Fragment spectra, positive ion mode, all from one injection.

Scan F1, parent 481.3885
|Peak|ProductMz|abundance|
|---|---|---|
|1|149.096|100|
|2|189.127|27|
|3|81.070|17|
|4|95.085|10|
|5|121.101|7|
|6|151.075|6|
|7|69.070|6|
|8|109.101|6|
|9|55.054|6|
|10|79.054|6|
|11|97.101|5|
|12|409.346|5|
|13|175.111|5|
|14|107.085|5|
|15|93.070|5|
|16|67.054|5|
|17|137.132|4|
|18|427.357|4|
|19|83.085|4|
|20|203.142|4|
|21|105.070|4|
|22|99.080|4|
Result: Best ion formula, uncertain: C29H53O5+. Retention 6.8 min.
Fragment ions: 55.054 C4H7+; 67.054 C5H7+; 69.070 C5H9+; 79.054 C6H7+; 81.070 C6H9+; 83.085 C6H11+; 93.070 C7H9+; 95.085 C7H11+; 97.101 C7H13+; 105.070 C8H9+; 107.085 C8H11+; 109.101 C8H13+; 121.101 C9H13+; 137.132 C10H17+; 149.096 C10H13O+; 151.075 C9H11O2+; 175.111 C12H15O+; 189.127 C13H17O+; 203.142 C14H19O+; 409.346 C29H45O+; 427.357 C29H47O2+

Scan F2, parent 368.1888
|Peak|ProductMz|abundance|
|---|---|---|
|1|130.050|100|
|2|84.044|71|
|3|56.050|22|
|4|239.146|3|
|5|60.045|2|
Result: Best ion formula, uncertain: C19H30NO4S+. This ion alone may not settle the call. Retention 6.9 min.
Fragment ions: 56.050 C3H6N+; 84.044 C4H6NO+; 130.050 C5H8NO3+

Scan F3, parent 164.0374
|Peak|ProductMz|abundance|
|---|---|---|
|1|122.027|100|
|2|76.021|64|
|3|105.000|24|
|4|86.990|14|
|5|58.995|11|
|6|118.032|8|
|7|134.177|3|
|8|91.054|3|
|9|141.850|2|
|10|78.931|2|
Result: Level 2: N-acetyl-l-cysteine | C5H9NO3S | [M+H]+ | C(C)(O)=NC(CS)C(=O)O. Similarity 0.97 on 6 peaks. Retention 6.9 min.
Fragment ions: 58.995 C2H3S+; 76.021 C2H6NS+; 86.990 C3H3OS+; 105.000 C3H5O2S+; 118.032 C4H8NOS+; 122.027 C3H8NO2S+

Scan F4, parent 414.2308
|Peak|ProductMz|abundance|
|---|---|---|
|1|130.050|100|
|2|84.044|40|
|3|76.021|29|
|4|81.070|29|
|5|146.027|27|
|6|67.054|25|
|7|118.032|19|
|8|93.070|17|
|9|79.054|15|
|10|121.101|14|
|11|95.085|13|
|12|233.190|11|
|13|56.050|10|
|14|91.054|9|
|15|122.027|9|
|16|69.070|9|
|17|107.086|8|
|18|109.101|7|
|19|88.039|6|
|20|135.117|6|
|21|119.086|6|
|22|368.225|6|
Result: Best ion formula, uncertain: C21H36NO5S+. Retention 7.1 min.
Fragment ions: 56.050 C3H6N+; 67.054 C5H7+; 69.070 C5H9+; 76.021 C2H6NS+; 79.054 C6H7+; 81.070 C6H9+; 84.044 C4H6NO+; 88.039 C3H6NO2+; 91.054 C7H7+; 93.070 C7H9+; 95.085 C7H11+; 107.086 C8H11+; 109.101 C8H13+; 118.032 C4H8NOS+; 119.086 C9H11+; 121.101 C9H13+; 122.027 C3H8NO2S+; 130.050 C5H8NO3+; 135.117 C10H15+; 146.027 C5H8NO2S+; 233.190 C16H25O+; 368.225 C20H34NO3S+

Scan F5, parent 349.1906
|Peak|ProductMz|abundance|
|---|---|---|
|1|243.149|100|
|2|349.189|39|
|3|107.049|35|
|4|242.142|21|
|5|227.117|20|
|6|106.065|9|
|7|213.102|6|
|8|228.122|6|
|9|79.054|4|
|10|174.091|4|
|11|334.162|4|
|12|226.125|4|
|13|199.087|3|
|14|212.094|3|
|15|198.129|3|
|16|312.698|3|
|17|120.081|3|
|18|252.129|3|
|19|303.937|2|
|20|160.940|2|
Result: Likely formula C22H24N2O2 ([M+H]+, ion C22H25N2O2+). Retention 7.3 min.
Fragment ions: 79.054 C6H7+; 106.065 C7H8N+; 107.049 C7H7O+; 174.091 C11H12NO+; 213.102 C13H13N2O+; 227.117 C14H15N2O+; 242.142 C15H18N2O+•; 243.149 C15H19N2O+; 349.189 C22H25N2O2+ (precursor)

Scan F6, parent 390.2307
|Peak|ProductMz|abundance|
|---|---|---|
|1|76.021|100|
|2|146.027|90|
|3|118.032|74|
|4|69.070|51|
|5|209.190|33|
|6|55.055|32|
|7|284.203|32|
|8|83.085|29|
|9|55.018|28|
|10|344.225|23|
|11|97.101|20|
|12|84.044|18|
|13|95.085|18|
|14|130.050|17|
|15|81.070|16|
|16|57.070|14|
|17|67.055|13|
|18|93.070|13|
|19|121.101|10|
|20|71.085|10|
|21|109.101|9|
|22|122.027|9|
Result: Likely formula C19H35NO5S ([M+H]+, ion C19H36NO5S+). Likely class: Carboxylic acids and derivatives. Retention 7.3 min.
Ranked candidates for C19H35NO5S [M+H]+: 0.11 CCCCCCCCCCCC(CC(=O)O)SCC(NC(C)=O)C(=O)O (in silico); 0.03 CCCCCCCCC(C)C(SCC(NC(C)=O)C(=O)O)C(C)C(=O)O (in silico); 0.03 CCCCCCCCCCCC(O)CC(=O)SCC(NC(C)=O)C(=O)O (in silico); 0.83 none of these
Fragment ions: 55.018 C3H3O+; 55.055 C4H7+; 57.070 C4H9+; 67.055 C5H7+; 69.070 C5H9+; 71.085 C5H11+; 76.021 C2H6NS+; 81.070 C6H9+; 83.085 C6H11+; 84.044 C4H6NO+; 93.070 C7H9+; 95.085 C7H11+; 97.101 C7H13+; 109.101 C8H13+; 118.032 C4H8NOS+; 121.101 C9H13+; 122.027 C3H8NO2S+; 130.050 C5H8NO3+; 146.027 C5H8NO2S+; 209.190 C14H25O+; 284.203 C16H30NOS+; 344.225 C18H34NO3S+

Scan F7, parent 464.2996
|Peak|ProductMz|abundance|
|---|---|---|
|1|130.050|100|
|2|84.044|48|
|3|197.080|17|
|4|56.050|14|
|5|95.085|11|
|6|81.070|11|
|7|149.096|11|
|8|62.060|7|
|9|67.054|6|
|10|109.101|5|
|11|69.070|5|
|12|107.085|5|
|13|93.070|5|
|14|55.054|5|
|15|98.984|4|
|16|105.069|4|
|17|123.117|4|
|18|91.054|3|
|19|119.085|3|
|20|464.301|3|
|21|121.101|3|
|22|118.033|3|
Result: The ion is C26H42NO6+. Retention 7.6 min.
Fragment ions: 55.054 C4H7+; 56.050 C3H6N+; 62.060 C2H8NO+; 67.054 C5H7+; 69.070 C5H9+; 81.070 C6H9+; 84.044 C4H6NO+; 93.070 C7H9+; 95.085 C7H11+; 105.069 C8H9+; 107.085 C8H11+; 109.101 C8H13+; 130.050 C5H8NO3+; 149.096 C10H13O+; 197.080 C10H13O4+; 464.301 C26H42NO6+ (precursor)

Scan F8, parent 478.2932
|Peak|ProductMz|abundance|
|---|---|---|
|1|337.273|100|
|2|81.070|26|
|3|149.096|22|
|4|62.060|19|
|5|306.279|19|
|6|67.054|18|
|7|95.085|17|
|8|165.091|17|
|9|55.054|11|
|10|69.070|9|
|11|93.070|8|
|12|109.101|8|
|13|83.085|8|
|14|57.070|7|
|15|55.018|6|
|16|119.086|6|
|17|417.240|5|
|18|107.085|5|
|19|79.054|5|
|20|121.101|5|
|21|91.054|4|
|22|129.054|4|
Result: Level 3: LPE 18:2 | C23H44NO7P | [M+H]+. Retention 7.6 min.
Fragment ions: 55.018 C3H3O+; 55.054 C4H7+; 57.070 C4H9+; 62.060 C2H8NO+; 67.054 C5H7+; 69.070 C5H9+; 79.054 C6H7+; 81.070 C6H9+; 83.085 C6H11+; 91.054 C7H7+; 93.070 C7H9+; 95.085 C7H11+; 107.085 C8H11+; 109.101 C8H13+; 119.086 C9H11+; 121.101 C9H13+; 129.054 C6H9O3+; 149.096 C10H13O+; 165.091 C10H13O2+; 306.279 C20H36NO+; 337.273 C21H37O3+; 417.240 C21H38O6P+

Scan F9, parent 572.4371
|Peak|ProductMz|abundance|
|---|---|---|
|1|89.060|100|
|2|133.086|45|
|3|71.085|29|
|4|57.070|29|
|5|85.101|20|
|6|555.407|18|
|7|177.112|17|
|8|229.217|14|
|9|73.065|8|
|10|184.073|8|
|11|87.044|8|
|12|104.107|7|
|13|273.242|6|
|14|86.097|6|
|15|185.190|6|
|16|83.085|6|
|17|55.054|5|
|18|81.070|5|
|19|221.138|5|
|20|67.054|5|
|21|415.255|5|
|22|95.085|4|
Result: The ion is C28H62NO10+. Retention 7.7 min.
Fragment ions: 55.054 C4H7+; 57.070 C4H9+; 67.054 C5H7+; 71.085 C5H11+; 73.065 C4H9O+; 81.070 C6H9+; 83.085 C6H11+; 85.101 C6H13+; 87.044 C4H7O2+; 89.060 C4H9O2+; 95.085 C7H11+; 133.086 C6H13O3+; 177.112 C8H17O4+; 185.190 C12H25O+; 221.138 C10H21O5+; 229.217 C14H29O2+; 273.242 C16H33O3+; 415.255 C18H39O10+

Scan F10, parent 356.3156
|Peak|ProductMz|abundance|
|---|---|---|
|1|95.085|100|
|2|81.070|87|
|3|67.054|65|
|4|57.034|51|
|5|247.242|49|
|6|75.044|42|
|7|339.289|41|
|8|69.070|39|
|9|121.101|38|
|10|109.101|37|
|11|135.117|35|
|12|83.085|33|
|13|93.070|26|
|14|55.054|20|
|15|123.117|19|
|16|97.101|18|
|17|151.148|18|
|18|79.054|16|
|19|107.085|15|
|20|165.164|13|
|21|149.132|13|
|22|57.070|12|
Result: Likely formula C21H38O3 ([M+NH4]+, ion C21H42NO3+). Retention 7.9 min.
Fragment ions: 55.054 C4H7+; 57.034 C3H5O+; 57.070 C4H9+; 67.054 C5H7+; 69.070 C5H9+; 75.044 C3H7O2+; 79.054 C6H7+; 81.070 C6H9+; 83.085 C6H11+; 93.070 C7H9+; 95.085 C7H11+; 97.101 C7H13+; 107.085 C8H11+; 109.101 C8H13+; 121.101 C9H13+; 123.117 C9H15+; 135.117 C10H15+; 149.132 C11H17+; 151.148 C11H19+; 165.164 C12H21+; 247.242 C18H31+; 339.289 C21H39O3+

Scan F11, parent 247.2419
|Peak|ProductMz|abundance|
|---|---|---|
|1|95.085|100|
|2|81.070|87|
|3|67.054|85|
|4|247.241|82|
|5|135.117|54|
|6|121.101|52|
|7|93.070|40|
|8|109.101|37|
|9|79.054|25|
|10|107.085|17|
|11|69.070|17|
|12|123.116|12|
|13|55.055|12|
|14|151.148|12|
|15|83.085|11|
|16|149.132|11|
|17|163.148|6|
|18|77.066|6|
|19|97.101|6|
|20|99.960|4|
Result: The ion is C18H31+. May be an in-source fragment of F10. Retention 7.9 min.
Fragment ions: 55.055 C4H7+; 67.054 C5H7+; 69.070 C5H9+; 79.054 C6H7+; 81.070 C6H9+; 83.085 C6H11+; 93.070 C7H9+; 95.085 C7H11+; 97.101 C7H13+; 107.085 C8H11+; 109.101 C8H13+; 121.101 C9H13+; 123.116 C9H15+; 135.117 C10H15+; 149.132 C11H17+; 151.148 C11H19+; 163.148 C12H19+; 247.241 C18H31+ (precursor)

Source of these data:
Organism: Mus musculus
Acquired on: Q Exactive
Project: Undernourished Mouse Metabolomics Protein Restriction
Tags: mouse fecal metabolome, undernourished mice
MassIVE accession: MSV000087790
